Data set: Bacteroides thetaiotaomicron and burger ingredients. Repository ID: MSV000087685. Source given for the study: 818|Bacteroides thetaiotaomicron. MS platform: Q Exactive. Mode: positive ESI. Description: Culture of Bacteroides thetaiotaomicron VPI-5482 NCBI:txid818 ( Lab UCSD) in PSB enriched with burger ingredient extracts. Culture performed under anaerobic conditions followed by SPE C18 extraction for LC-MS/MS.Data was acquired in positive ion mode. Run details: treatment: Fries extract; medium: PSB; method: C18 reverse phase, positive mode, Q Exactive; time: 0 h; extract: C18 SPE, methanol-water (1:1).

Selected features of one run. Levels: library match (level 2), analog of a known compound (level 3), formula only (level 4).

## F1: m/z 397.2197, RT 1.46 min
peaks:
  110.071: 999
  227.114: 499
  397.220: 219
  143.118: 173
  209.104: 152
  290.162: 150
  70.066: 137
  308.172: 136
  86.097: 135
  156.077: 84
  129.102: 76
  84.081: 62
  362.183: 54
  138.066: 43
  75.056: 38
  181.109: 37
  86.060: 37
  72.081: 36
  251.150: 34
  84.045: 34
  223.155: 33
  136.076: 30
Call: C17H29N6O5+; most likely C17H28N6O5 as [M+H]+. No structure assigned. Likely class: Polypeptides.
Peak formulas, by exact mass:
- 70.066 C4H8N+
- 84.081 C5H10N+
- 86.097 C5H12N+
- 110.071 C5H8N3+
- 129.102 C6H13N2O+
- 138.066 C6H8N3O+
- 143.118 C7H15N2O+
- 156.077 C6H10N3O2+
- 209.104 C9H13N4O2+ (loss of C8H16N2O3)
- 227.114 C9H15N4O3+ (loss of C8H14N2O2)
- 290.162 C14H20N5O2+ (loss of C3H9NO3)
- 308.172 C14H22N5O3+ (loss of C3H7NO2)
- 362.183 C17H24N5O4+ (loss of H2O + NH3)
- 397.220 C17H29N6O5+ precursor
Possible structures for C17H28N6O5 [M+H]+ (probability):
- CC(C)CC(NC(=O)CN)C(=O)NC(Cc1cnc[nH]1)C(=O)NC(C)C(=O)O (in silico), p=12%
- CCC(C)C(NC(=O)CN)C(=O)NC(Cc1cnc[nH]1)C(=O)NC(C)C(=O)O (in silico), p=10%
- something else, p=78%

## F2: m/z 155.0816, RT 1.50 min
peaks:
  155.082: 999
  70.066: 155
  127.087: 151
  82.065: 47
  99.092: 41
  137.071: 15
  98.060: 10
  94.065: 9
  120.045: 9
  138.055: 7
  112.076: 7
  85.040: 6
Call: Ion formula C7H11N2O2+; adduct and structure open. Likely class: Carboxylic acids and derivatives.
Peak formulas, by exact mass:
- 70.066 C4H8N+ (loss of C3H3NO2)
- 82.065 C5H8N+ (loss of C2H3NO2)
- 94.065 C6H8N+ (loss of CH3NO2)
- 98.060 C5H8NO+ (loss of C2H3NO)
- 99.092 C5H11N2+ (loss of C2O2)
- 112.076 C6H10NO+ (loss of HNCO)
- 120.045 C7H6NO+ (loss of H2O + NH3)
- 127.087 C6H11N2O+ (loss of CO)
- 137.071 C7H9N2O+ (loss of H2O)
- 138.055 C7H8NO2+ (loss of NH3)
- 155.082 C7H11N2O2+ precursor

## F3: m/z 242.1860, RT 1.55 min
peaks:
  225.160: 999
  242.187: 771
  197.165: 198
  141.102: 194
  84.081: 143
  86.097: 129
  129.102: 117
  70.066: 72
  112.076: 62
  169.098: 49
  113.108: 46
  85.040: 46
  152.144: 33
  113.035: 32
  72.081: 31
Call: C12H24N3O2+; most likely C12H23N3O2 as [M+H]+. No structure assigned.
Peak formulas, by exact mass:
- 70.066 C4H8N+ (loss of C8H16N2O2)
- 84.081 C5H10N+ (loss of C7H14N2O2)
- 85.040 C3H5N2O+ (loss of C9H19NO)
- 86.097 C5H12N+ (loss of C7H12N2O2)
- 112.076 C6H10NO+ (loss of C6H14N2O)
- 113.108 C6H13N2+ (loss of C6H11NO2)
- 129.102 C6H13N2O+ (loss of C6H11NO)
- 141.102 C7H13N2O+ (loss of C5H11NO)
- 169.098 C8H13N2O2+ (loss of C4H11N)
- 197.165 C11H21N2O+ (loss of CH3NO)
- 225.160 C12H21N2O2+ (loss of NH3)
- 242.187 C12H24N3O2+ precursor
Possible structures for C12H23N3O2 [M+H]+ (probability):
- 3-(4-aminobutyl)-6-(2-methylpropyl)piperazine-2,5-dione, CC(C)CC1NC(=O)C(CCCCN)NC1=O, p=40%
- 3-(4-aminobutyl)-6-[(2S)-butan-2-yl]piperazine-2,5-dione, CCC(C)C1NC(=O)C(CCCCN)NC1=O (in silico), p=10%
- something else, p=50%

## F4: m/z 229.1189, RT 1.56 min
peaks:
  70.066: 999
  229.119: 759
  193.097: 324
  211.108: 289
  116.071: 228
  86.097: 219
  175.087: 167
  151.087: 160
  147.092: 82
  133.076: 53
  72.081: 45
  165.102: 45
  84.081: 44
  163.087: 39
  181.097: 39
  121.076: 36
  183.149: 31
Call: C10H17N2O4+; most likely C10H16N2O4 as [M+H]+. No structure assigned.
Peak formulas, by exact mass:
- 70.066 C4H8N+ (loss of C6H9NO4)
- 72.081 C4H10N+ (loss of C6H7NO4)
- 84.081 C5H10N+ (loss of C5H7NO4)
- 86.097 C5H12N+ (loss of C5H5NO4)
- 116.071 C5H10NO2+ (loss of C5H7NO2)
- 133.076 C8H9N2+ (loss of C2H8O4)
- 147.092 C9H11N2+ (loss of CH6O4)
- 151.087 C8H11N2O+ (loss of C2H6O3)
- 165.102 C9H13N2O+ (loss of CH2O2 + H2O)
- 175.087 C10H11N2O+ (loss of 3 H2O)
- 193.097 C10H13N2O2+ (loss of 2 H2O)
- 211.108 C10H15N2O3+ (loss of H2O)
- 229.119 C10H17N2O4+ precursor

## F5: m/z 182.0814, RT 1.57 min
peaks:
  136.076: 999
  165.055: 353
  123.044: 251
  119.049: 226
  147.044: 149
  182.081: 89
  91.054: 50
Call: [M+H]+ of Tyrosine (C9H11NO3); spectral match. NC(Cc1ccc(O)cc1)C(=O)O. Compound class: Organic acids and derivatives / Carboxylic acids and derivatives.
Peak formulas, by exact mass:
- 91.054 C7H7+ (loss of C2H5NO3)
- 119.049 C8H7O+ (loss of CH5NO2)
- 123.044 C7H7O2+ (loss of C2H5NO)
- 136.076 C8H10NO+ (loss of CH2O2)
- 147.044 C9H7O2+ (loss of H2O + NH3)
- 165.055 C9H9O3+ (loss of NH3)
- 182.081 C9H12NO3+ precursor

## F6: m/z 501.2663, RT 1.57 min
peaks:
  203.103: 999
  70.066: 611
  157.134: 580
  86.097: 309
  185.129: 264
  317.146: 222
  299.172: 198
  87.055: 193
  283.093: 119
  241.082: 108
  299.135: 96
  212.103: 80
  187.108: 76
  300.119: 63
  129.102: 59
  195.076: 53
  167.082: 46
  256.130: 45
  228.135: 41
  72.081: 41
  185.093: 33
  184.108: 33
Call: C21H37N6O8+; most likely C21H36N6O8 as [M+H]+. No structure assigned. Likely class: Polypeptides.
Peak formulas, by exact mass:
- 70.066 C4H8N+
- 72.081 C4H10N+
- 86.097 C5H12N+
- 87.055 C3H7N2O+
- 129.102 C6H13N2O+
- 157.134 C8H17N2O+
- 167.082 C8H11N2O2+
- 185.129 C9H17N2O2+
- 187.108 C8H15N2O3+
- 195.076 C9H11N2O3+
- 203.103 C8H15N2O4+
- 212.103 C9H14N3O3+
- 228.135 C10H18N3O3+
- 241.082 C10H13N2O5+
- 256.130 C11H18N3O4+
- 283.093 C12H15N2O6+
- 299.135 C12H19N4O5+
- 299.172 C13H23N4O4+
- 300.119 C12H18N3O6+
- 317.146 C12H21N4O6+ (loss of C9H16N2O2)
Possible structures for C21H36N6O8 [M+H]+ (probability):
- CC(C)CC(NC(=O)C(C)N)C(=O)NC(CC(N)=O)C(=O)N1CCCC1C(=O)NC(CO)C(=O)O (in silico), p=16%
- CC(C)CC(NC(=O)C(C)N)C(=O)NC(CC(N)=O)C(=O)NC(CO)C(=O)N1CCCC1C(=O)O, p=3%
- something else, p=81%

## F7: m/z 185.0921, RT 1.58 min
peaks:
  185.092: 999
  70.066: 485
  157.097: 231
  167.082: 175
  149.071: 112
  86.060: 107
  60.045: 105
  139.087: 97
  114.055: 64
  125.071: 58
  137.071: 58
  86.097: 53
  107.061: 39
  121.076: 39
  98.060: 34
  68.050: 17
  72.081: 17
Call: Ion formula C8H13N2O3+; adduct and structure open. Likely class: Carboxylic acids and derivatives.
Peak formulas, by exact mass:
- 60.045 C2H6NO+ (loss of C6H7NO2)
- 70.066 C4H8N+ (loss of C4H5NO3)
- 86.060 C4H8NO+ (loss of C4H5NO2)
- 86.097 C5H12N+ (loss of C3HNO3)
- 98.060 C5H8NO+ (loss of C3H5NO2)
- 107.061 C6H7N2+ (loss of C2H6O3)
- 114.055 C5H8NO2+ (loss of C3H5NO)
- 121.076 C7H9N2+ (loss of CH2O2 + H2O)
- 125.071 C6H9N2O+ (loss of C2H4O2)
- 137.071 C7H9N2O+ (loss of CH4O2)
- 139.087 C7H11N2O+ (loss of CH2O2)
- 149.071 C8H9N2O+ (loss of 2 H2O)
- 157.097 C7H13N2O2+ (loss of CO)
- 167.082 C8H11N2O2+ (loss of H2O)
- 185.092 C8H13N2O3+ precursor
Possible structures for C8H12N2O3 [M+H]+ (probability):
- S,R,R-cyclo(Ala, OHPro), CC1N=C(O)C2CC(O)CN2C1=O, p=23%
- O=C1NC(CO)C(=O)N2CCCC12, p=4%
- something else, p=73%

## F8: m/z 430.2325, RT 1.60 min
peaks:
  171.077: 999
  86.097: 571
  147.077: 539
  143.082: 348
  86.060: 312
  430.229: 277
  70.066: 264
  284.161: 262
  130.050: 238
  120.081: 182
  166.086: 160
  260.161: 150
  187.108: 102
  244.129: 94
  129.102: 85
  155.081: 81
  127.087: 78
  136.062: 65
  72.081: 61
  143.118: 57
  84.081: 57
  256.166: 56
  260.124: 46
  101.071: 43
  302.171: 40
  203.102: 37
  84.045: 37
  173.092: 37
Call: C18H32N5O7+; most likely C18H31N5O7 as [M+H]+. No structure assigned.
Peak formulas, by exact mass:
- 70.066 C4H8N+
- 72.081 C4H10N+
- 84.081 C5H10N+
- 86.060 C4H8NO+
- 86.097 C5H12N+
- 101.071 C4H9N2O+
- 120.081 C8H10N+
- 127.087 C6H11N2O+
- 129.102 C6H13N2O+
- 130.050 C5H8NO3+
- 136.062 C5H6N5+
- 143.082 C6H11N2O2+
- 143.118 C7H15N2O+
- 147.077 C5H11N2O3+
- 155.081 C7H11N2O2+
- 166.086 C9H12NO2+
- 171.077 C7H11N2O3+
- 187.108 C8H15N2O3+
- 244.129 C10H18N3O4+ (loss of C8H14N2O3)
- 256.166 C12H22N3O3+ (loss of C6H10N2O4)
- 260.124 C10H18N3O5+ (loss of C8H14N2O2)
- 260.161 C11H22N3O4+ (loss of C7H10N2O3)
- 284.161 C13H22N3O4+ (loss of C5H10N2O3)
- 430.229 C18H32N5O7+ precursor

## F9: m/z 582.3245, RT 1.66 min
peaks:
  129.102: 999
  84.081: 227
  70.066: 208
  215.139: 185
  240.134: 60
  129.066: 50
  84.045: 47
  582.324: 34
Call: Ion formula C26H44N7O8+; adduct and structure open. Likely class: Polypeptides.
Peak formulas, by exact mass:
- 70.066 C4H8N+
- 84.045 C4H6NO+
- 84.081 C5H10N+
- 129.066 C5H9N2O2+
- 129.102 C6H13N2O+
- 215.139 C10H19N2O3+
- 240.134 C11H18N3O3+
- 582.324 C26H44N7O8+ precursor

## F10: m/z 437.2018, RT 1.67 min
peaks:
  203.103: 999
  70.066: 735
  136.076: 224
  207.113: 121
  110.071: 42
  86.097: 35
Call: C20H29N4O7+; most likely C20H28N4O7 as [M+H]+. No structure assigned. Likely class: Polypeptides.
Peak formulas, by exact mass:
- 70.066 C4H8N+
- 110.071 C5H8N3+
- 136.076 C8H10NO+
- 203.103 C8H15N2O4+
- 207.113 C11H15N2O2+
Possible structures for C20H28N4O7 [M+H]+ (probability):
- CC(NC(=O)C(N)Cc1ccc(O)cc1)C(=O)N1CCCC1C(=O)NC(CO)C(=O)O (in silico), p=10%
- CC(N)C(=O)NC(Cc1ccc(O)cc1)C(=O)N1CCCC1C(=O)NC(CO)C(=O)O (in silico), p=6%
- something else, p=84%

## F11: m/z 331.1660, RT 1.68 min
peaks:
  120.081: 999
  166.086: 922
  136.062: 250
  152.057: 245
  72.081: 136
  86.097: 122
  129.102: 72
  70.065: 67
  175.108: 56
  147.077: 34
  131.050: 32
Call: Ion formula C18H23N2O4+; adduct and structure open. Likely class: Carboxylic acids and derivatives.
Peak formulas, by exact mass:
- 70.065 C4H8N+
- 72.081 C4H10N+
- 86.097 C5H12N+
- 120.081 C8H10N+
- 129.102 C6H13N2O+
- 166.086 C9H12NO2+ (loss of C9H11NO2)
- 175.108 C7H15N2O3+ (loss of C11H8O)

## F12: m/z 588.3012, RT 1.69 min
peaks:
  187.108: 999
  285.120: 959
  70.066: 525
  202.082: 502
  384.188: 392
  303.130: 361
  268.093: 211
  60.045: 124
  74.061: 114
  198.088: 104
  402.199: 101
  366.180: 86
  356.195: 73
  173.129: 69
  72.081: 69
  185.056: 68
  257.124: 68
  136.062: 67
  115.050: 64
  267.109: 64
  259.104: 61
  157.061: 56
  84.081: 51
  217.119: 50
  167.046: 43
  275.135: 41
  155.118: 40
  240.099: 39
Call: C24H42N7O10+; most likely C24H41N7O10 as [M+H]+. No structure assigned. Likely class: Carboxylic acids and derivatives.
Peak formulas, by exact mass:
- 60.045 C2H6NO+
- 70.066 C4H8N+
- 72.081 C4H10N+
- 74.061 C3H8NO+
- 84.081 C5H10N+
- 115.050 C4H7N2O2+
- 136.062 C5H6N5+
- 155.118 C8H15N2O+
- 157.061 C6H9N2O3+
- 167.046 C7H7N2O3+
- 173.129 C8H17N2O2+
- 187.108 C8H15N2O3+
- 198.088 C8H12N3O3+
- 202.082 C7H12N3O4+
- 217.119 C9H17N2O4+
- 259.104 C9H15N4O5+
- 267.109 C11H15N4O4+
- 275.135 C10H19N4O5+
- 285.120 C11H17N4O5+
- 366.180 C21H24N3O3+
- 402.199 C16H28N5O7+ (loss of C8H14N2O3)

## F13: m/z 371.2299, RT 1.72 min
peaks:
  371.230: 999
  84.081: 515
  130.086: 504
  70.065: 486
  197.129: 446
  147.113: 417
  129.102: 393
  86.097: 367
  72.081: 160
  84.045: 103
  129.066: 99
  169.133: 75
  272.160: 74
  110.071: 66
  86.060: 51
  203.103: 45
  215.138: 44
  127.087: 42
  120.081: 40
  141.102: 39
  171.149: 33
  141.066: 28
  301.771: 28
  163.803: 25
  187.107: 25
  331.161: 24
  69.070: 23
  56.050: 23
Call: Ion formula C17H31N4O5+; adduct and structure open. Likely class: Polypeptides.
Peak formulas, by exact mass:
- 56.050 C3H6N+
- 69.070 C5H9+
- 70.065 C4H8N+
- 72.081 C4H10N+
- 84.045 C4H6NO+
- 84.081 C5H10N+
- 86.060 C4H8NO+
- 86.097 C5H12N+
- 110.071 C5H8N3+
- 120.081 C8H10N+
- 127.087 C6H11N2O+
- 129.066 C5H9N2O2+
- 129.102 C6H13N2O+
- 130.086 C6H12NO2+
- 141.066 C6H9N2O2+
- 141.102 C7H13N2O+
- 147.113 C6H15N2O2+
- 169.133 C9H17N2O+
- 171.149 C9H19N2O+
- 197.129 C10H17N2O2+ (loss of C7H14N2O3)
- 203.103 C8H15N2O4+ (loss of C9H16N2O)
- 272.160 C12H22N3O4+ (loss of C5H9NO)
- 371.230 C17H31N4O5+ precursor
Possible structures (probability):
- Pyroglutamylisoleucyllysine, CCC(C)C(NC(=O)C1CCC(=O)N1)C(=O)NC(CCCCN)C(=O)O as [M+H]+, p=21%
- PyroGlu-Leu-Lys, CC(C)CC(NC(=O)C1CCC(=O)N1)C(=O)NC(CCCCN)C(=O)O as [M+H]+, p=7%
- glutamylisoleucyllysine, CCC(C)C(NC(=O)C(N)CCC(=O)O)C(=O)NC(CCCCN)C(=O)O as [M+H-H2O]+, p=4%
- glutamylleucyllysine, CC(C)CC(NC(=O)C(N)CCC(=O)O)C(=O)NC(CCCCN)C(=O)O as [M+H-H2O]+, p=4%
- something else, p=64%

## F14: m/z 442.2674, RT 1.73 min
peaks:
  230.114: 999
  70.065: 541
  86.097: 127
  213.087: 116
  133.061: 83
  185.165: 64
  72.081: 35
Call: C20H36N5O6+; most likely C20H35N5O6 as [M+H]+. No structure assigned.
Peak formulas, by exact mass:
- 70.065 C4H8N+
- 86.097 C5H12N+
- 133.061 C4H9N2O3+
- 185.165 C10H21N2O+
- 213.087 C9H13N2O4+
- 230.114 C9H16N3O4+
Possible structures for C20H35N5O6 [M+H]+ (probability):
- CC(C)CC(N)C(=O)NC(C(=O)N1CCCC1C(=O)NC(CC(N)=O)C(=O)O)C(C)C (in silico), p=7%
- CCC(C)C(N)C(=O)NC(C(=O)N1CCCC1C(=O)NC(CC(N)=O)C(=O)O)C(C)C (in silico), p=4%
- something else, p=89%

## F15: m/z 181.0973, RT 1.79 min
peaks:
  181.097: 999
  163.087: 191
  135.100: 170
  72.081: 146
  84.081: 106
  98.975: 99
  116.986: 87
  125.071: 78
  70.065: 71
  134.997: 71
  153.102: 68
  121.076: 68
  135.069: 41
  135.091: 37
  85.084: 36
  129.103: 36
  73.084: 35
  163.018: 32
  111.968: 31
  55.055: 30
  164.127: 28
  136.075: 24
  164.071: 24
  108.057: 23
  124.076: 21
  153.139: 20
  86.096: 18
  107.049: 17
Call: Ion formula C9H13N2O2+; adduct and structure open.
Peak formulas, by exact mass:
- 55.055 C4H7+ (loss of C5H6N2O2)
- 70.065 C4H8N+ (loss of C5H5NO2)
- 72.081 C4H10N+ (loss of C5H3NO2)
- 84.081 C5H10N+ (loss of C4H3NO2)
- 107.049 C7H7O+ (loss of C2H6N2O)
- 108.057 C7H8O+•
- 121.076 C7H9N2+ (loss of C2H4O2)
- 124.076 C7H10NO+ (loss of C2H3NO)
- 125.071 C6H9N2O+ (loss of C3H4O)
- 135.069 C8H9NO+•
- 135.091 C8H11N2+ (loss of CH2O2)
- 136.075 C8H10NO+ (loss of CH3NO)
- 153.102 C8H13N2O+ (loss of CO)
- 163.087 C9H11N2O+ (loss of H2O)
- 164.071 C9H10NO2+ (loss of NH3)
- 181.097 C9H13N2O2+ precursor

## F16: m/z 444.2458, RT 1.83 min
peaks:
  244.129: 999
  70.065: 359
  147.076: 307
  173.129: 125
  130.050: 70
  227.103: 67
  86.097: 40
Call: C19H34N5O7+; most likely C19H33N5O7 as [M+H]+. No structure assigned.
Peak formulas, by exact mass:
- 70.065 C4H8N+
- 130.050 C5H8NO3+
- 147.076 C5H11N2O3+
- 173.129 C8H17N2O2+
- 227.103 C10H15N2O4+
- 244.129 C10H18N3O4+

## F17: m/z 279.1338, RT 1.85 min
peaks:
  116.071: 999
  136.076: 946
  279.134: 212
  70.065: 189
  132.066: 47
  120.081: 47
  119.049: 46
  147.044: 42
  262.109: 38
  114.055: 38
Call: [M+H]+ of tyrosyl-proline (C14H18N2O4); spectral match. NC(Cc1ccc(O)cc1)C(=O)N1CCCC1C(=O)O. Belongs to Carboxylic acids and derivatives.
Peak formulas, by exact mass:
- 70.065 C4H8N+ pyrrolinium (proline/pyrrolidine immonium)
- 114.055 C5H8NO2+ from *N1CCCC1C(=O)O
- 116.071 C5H10NO2+ from *N1CCCC1C(=O)O
- 119.049 C8H7O+ (loss of C6H12N2O3)
- 136.076 C8H10NO+ tyrosine immonium
- 147.044 C9H7O2+ (loss of C5H12N2O2)
- 262.109 C14H16NO4+ (loss of NH3)
- 279.134 C14H19N2O4+ precursor

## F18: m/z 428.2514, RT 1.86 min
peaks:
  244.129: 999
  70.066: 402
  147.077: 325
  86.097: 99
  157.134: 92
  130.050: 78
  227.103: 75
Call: C19H34N5O6+; most likely C19H33N5O6 as [M+H]+. No structure assigned. Likely class: Polypeptides.
Peak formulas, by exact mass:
- 70.066 C4H8N+
- 86.097 C5H12N+
- 130.050 C5H8NO3+
- 147.077 C5H11N2O3+
- 157.134 C8H17N2O+
- 227.103 C10H15N2O4+
- 244.129 C10H18N3O4+ (loss of C9H16N2O2)
Possible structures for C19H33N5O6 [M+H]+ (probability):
- CCC(C)C(NC(=O)C(C)N)C(=O)N1CCCC1C(=O)NC(CCC(N)=O)C(=O)O (in silico), p=10%
- CC(C)CC(NC(=O)C(C)N)C(=O)N1CCCC1C(=O)NC(CCC(N)=O)C(=O)O (in silico), p=7%
- something else, p=83%

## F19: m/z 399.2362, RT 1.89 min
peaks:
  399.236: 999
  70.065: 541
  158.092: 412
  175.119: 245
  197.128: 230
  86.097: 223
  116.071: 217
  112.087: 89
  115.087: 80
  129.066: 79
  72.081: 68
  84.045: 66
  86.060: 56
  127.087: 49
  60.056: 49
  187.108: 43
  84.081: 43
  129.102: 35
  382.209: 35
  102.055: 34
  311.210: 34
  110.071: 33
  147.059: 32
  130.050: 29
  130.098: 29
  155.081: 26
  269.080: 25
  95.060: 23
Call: [M+H]+, C17H30N6O5, CCC(C)C(NC(=O)C1CCC(=O)N1)C(=O)NC(CCCN=C(N)N)C(=O)O, Pyroglutamylisoleucylarginine [level 2] No standard was run, so an isomer is possible. Belongs to Polypeptides.
Peak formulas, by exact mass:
- 70.065 C4H8N+
- 72.081 C4H10N+
- 84.045 C4H6NO+
- 84.081 C5H10N+
- 86.097 C5H12N+
- 95.060 C5H7N2+
- 110.071 C5H8N3+
- 112.087 C5H10N3+
- 115.087 C5H11N2O+
- 116.071 C5H10NO2+
- 129.066 C5H9N2O2+
- 130.098 C5H12N3O+
- 158.092 C6H12N3O2+
- 175.119 C6H15N4O2+
- 197.128 C10H17N2O2+
- 382.209 C17H28N5O5+ (loss of NH3)
- 399.236 C17H31N6O5+ precursor

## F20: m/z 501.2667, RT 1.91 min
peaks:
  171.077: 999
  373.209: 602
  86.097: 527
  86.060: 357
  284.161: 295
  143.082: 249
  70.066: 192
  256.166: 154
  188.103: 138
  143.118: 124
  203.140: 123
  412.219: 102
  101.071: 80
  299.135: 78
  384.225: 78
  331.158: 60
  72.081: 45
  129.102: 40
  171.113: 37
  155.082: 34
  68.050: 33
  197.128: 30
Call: C21H37N6O8+; most likely C21H36N6O8 as [M+H]+. No structure assigned. Likely class: Carboxylic acids and derivatives.
Peak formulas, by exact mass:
- 70.066 C4H8N+
- 72.081 C4H10N+
- 86.060 C4H8NO+
- 86.097 C5H12N+
- 101.071 C4H9N2O+
- 143.082 C6H11N2O2+
- 143.118 C7H15N2O+
- 171.077 C7H11N2O3+
- 188.103 C7H14N3O3+
- 203.140 C9H19N2O3+
- 256.166 C12H22N3O3+
- 284.161 C13H22N3O4+
- 299.135 C12H19N4O5+
- 331.158 C8H23N6O8+ (loss of C13H14)
- 373.209 C16H29N4O6+ (loss of C5H8N2O2)
- 384.225 C17H30N5O5+ (loss of C4H7NO3)
- 412.219 C18H30N5O6+ (loss of C3H7NO2)
Possible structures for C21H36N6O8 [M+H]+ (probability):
- CCC(C)C(NC(=O)CNC(=O)C1CC(O)CN1C(=O)C(C)NC(=O)CN)C(=O)NC(C)C(=O)O (in silico), p=11%
- something else, p=89%

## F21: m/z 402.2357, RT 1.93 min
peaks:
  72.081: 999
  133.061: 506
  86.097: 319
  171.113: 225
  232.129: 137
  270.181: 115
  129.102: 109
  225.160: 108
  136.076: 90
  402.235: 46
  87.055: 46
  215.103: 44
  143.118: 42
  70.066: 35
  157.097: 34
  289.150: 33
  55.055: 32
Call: C17H32N5O6+; most likely C17H31N5O6 as [M+H]+. No structure assigned. Likely class: Polypeptides.
Peak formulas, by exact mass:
- 72.081 C4H10N+
- 86.097 C5H12N+
- 87.055 C3H7N2O+
- 129.102 C6H13N2O+
- 133.061 C4H9N2O3+
- 136.076 C8H10NO+
- 143.118 C7H15N2O+
- 171.113 C8H15N2O2+
- 215.103 C9H15N2O4+ (loss of C8H17N3O2)
- 225.160 C12H21N2O2+ (loss of C5H11N3O4)
- 232.129 C9H18N3O4+ (loss of C8H14N2O2)
- 270.181 C13H24N3O3+ (loss of C4H8N2O3)
- 402.235 C17H32N5O6+ precursor
Possible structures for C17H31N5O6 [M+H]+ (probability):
- CCC(C)C(N)C(=O)NCC(=O)NC(C(=O)NC(CC(N)=O)C(=O)O)C(C)C (in silico), p=10%
- CC(C)CC(N)C(=O)NCC(=O)NC(C(=O)NC(CC(N)=O)C(=O)O)C(C)C (in silico), p=6%
- something else, p=84%

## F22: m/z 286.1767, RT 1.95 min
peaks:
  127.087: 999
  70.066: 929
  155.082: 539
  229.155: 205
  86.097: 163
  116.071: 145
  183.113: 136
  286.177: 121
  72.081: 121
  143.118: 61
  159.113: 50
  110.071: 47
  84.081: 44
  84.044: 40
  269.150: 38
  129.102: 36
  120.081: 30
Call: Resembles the [M+H]+ spectrum of diprotin A (CCC(C)C(N)C(=O)N1CCCC1C(=O)NC(C(=O)O)C(C)CC, m/z 342.2387); the precursor differs by -C4H8. That gives C13H23N3O4 ([M+H]+). The scaffold is a hypothesis.
Peak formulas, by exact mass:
- 70.066 C4H8N+
- 72.081 C4H10N+
- 84.044 C4H6NO+
- 84.081 C5H10N+
- 86.097 C5H12N+
- 116.071 C5H10NO2+ (loss of C8H14N2O2)
- 127.087 C6H11N2O+ (loss of C7H13NO3)
- 129.102 C6H13N2O+ (loss of C7H11NO3)
- 155.082 C7H11N2O2+ (loss of C6H13NO2)
- 229.155 C11H21N2O3+ (loss of C2H3NO)
- 286.177 C13H24N3O4+ precursor
